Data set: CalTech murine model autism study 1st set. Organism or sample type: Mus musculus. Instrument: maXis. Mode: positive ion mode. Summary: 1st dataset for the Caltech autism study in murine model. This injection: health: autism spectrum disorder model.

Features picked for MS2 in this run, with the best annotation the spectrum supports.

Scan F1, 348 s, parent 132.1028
{"ms2": {"86.0975": [9838, "C5H12N+ (CH2O2 lost)"],"89.0630": 916,"90.0540": [674, "C3H8NO2+ (C3H6 lost)"],"113.9621": 566,"117.9471": 350,"132.1025": [9999, "C6H14NO2+ (precursor)"]}}
-> C6H14NO2+; most likely C6H13NO2 as [M+H]+. No structure assigned. Likely class: Carboxylic acids and derivatives.
Possible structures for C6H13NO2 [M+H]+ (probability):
- Leucine, CC(C)CC(N)C(=O)O: 25%
- 2-(propylamino)propanoic acid, CCCNC(C)C(=O)O: 4%
- 2-(propan-2-ylamino)propanoic acid, CC(C)NC(C)C(=O)O: 4%
- something else: 67%

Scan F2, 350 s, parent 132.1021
{"ms2": {"86.0970": [3835, "C5H12N+ (CH2O2 lost)"],"112.0158": 1335,"113.9683": 753,"132.1026": [9999, "C6H14NO2+ (precursor)"]}}
-> C6H14NO2+; most likely C6H13NO2 as [M+H]+. No structure assigned.
Possible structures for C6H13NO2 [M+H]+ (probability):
- Isoleucine, CCC(C)C(N)C(=O)O: 30%
- Leucine, CC(C)CC(N)C(=O)O: 5%
- something else: 65%

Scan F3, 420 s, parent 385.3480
{"ms2": {"80.9475": 1105,"81.0675": 1722,"85.0997": [900, "C6H13+"],"109.1053": 874,"112.1180": 848,"121.1008": [1208, "C9H13+"],"127.1103": [1208, "C8H15O+"],"133.1039": 1748,"143.0871": 745,"147.1169": [1825, "C11H15+"],"149.1335": [2210, "C11H17+"],"151.1125": [874, "C10H15O+"],"161.1327": [1799, "C12H17+"],"162.1355": 1285,"163.1089": 745,"163.1538": 1080,"175.1466": [1671, "C13H19+"],"179.1774": [874, "C13H23+"],"189.1642": [1234, "C14H21+"],"193.0636": 976,"201.1622": [1850, "C15H21+"],"203.1781": [1311, "C15H23+"],"213.1646": [1490, "C16H21+"],"217.1983": 1285,"231.2099": [1285, "C17H27+"],"233.2278": [925, "C17H29+"],"257.2320": 745,"283.2422": [1439, "C21H31+"],"285.2548": [1234, "C21H33+"],"297.2665": 976,"343.1999": 2313,"360.2136": 797,"361.2041": 1876,"367.3344": [9999, "C27H43+ (H2O lost)"],"368.3356": 5346,"385.3454": [4807, "C27H45O+ (precursor)"]}}
-> Composition C27H45O+; not identified further. Likely class: Steroids and steroid derivatives.

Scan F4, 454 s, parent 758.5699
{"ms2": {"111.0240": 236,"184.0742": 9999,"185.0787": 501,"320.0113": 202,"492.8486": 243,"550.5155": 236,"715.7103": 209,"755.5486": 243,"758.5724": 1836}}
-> PC 34:2, C42H80NO8P, [M+H]+; phosphatidylcholine by its class-specific fragments. Sum composition; the individual chains are not resolved.

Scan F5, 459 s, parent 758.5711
{"ms2": {"86.0970": [673, "C5H12N+"],"125.0026": 681,"126.0043": 208,"166.0660": 352,"184.0740": 9999,"185.0769": 361,"261.1280": 224,"327.2276": 200,"489.2140": 232,"531.2117": 240,"534.6977": 248,"571.4715": 296,"656.3600": 296,"667.0497": 200,"696.4948": 256,"755.5381": 200,"756.5604": 521,"758.5674": 2668}}
-> Level 3: PC 34:2 | C42H80NO8P | [M+H]+.

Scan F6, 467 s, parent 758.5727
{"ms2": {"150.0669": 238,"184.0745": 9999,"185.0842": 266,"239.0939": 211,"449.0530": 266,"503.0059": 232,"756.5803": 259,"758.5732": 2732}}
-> Fragments are those of a phosphatidylcholine. Mass fits PC 34:2, C42H80NO8P, as [M+H]+. Sum composition; the individual chains are not resolved.

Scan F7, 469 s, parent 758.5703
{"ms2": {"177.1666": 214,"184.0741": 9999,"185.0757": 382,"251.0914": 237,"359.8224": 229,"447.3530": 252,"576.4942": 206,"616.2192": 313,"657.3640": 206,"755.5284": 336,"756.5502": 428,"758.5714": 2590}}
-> Level 3: PC 34:2 | C42H80NO8P | [M+H]+. Only the total of carbons and double bonds is known.

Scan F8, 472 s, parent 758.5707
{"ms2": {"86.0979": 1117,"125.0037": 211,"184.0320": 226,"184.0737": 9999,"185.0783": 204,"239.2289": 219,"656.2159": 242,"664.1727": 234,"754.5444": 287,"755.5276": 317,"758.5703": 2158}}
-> Fragments are those of a phosphatidylcholine. Mass fits PC 34:2, C42H80NO8P, as [M+H]+. Sum composition; the individual chains are not resolved.

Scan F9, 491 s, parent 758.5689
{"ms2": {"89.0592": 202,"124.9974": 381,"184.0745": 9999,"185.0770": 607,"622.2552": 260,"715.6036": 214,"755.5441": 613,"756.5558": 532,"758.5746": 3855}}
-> Level 3: PC 34:2 | C42H80NO8P | [M+H]+. Sum composition; the individual chains are not resolved.

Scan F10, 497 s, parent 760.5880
{"ms2": {"124.9977": [455, "C2H6O4P+"],"184.0742": 9999,"185.0748": 755,"186.0795": 235,"616.0475": 245,"758.5709": 2350,"760.5892": [1240, "C42H83NO8P+ (precursor)"]}}
-> [M+H]+ of PC 34:1, C42H82NO8P (rule-based lipid annotation). Sum composition; the individual chains are not resolved.

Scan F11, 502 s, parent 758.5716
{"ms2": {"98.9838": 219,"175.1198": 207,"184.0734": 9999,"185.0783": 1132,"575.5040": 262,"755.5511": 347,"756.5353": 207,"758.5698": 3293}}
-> [M+H]+ of PC 34:2, C42H80NO8P (rule-based lipid annotation). Only the total of carbons and double bonds is known.

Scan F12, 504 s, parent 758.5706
{"ms2": {"124.9988": [547, "C2H6O4P+"],"184.0733": 9999,"185.0786": 450,"496.3157": 228,"697.4745": 239,"754.5404": 336,"755.5342": 689,"758.5683": [2363, "C42H81NO8P+ (precursor)"]}}
-> Fragments are those of a phosphatidylcholine. Mass fits PC 34:2, C42H80NO8P, as [M+H]+. Only the total of carbons and double bonds is known.

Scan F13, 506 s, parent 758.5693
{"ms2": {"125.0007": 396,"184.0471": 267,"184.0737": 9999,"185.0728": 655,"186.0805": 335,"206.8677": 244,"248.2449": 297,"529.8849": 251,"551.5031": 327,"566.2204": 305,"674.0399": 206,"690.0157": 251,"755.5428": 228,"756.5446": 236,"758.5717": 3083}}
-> [M+H]+ of PC 34:2, C42H80NO8P (rule-based lipid annotation).

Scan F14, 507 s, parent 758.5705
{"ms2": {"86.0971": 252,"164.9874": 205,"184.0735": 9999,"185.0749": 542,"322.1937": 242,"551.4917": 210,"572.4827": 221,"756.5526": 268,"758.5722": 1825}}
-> Level 3: PC 34:2 | C42H80NO8P | [M+H]+. Only the total of carbons and double bonds is known.

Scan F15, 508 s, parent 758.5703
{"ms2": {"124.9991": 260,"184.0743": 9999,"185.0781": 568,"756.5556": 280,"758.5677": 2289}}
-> Level 3: PC 34:2 | C42H80NO8P | [M+H]+.

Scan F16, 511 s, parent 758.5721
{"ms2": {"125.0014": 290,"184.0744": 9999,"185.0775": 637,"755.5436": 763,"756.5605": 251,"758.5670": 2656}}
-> phosphatidylcholine; PC 34:2; C42H80NO8P; [M+H]+. Only the total of carbons and double bonds is known.

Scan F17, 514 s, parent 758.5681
{"ms2": {"125.0004": 351,"184.0746": [9999, "C12H10NO+"],"185.0746": 496,"754.5303": 253,"758.5671": 2462}}
-> Level 3: PC 34:2 | C42H80NO8P | [M+H]+.

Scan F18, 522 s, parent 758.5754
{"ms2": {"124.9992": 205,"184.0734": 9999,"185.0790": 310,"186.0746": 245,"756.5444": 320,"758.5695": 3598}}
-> [M+H]+ of PC 34:2, C42H80NO8P (rule-based lipid annotation).
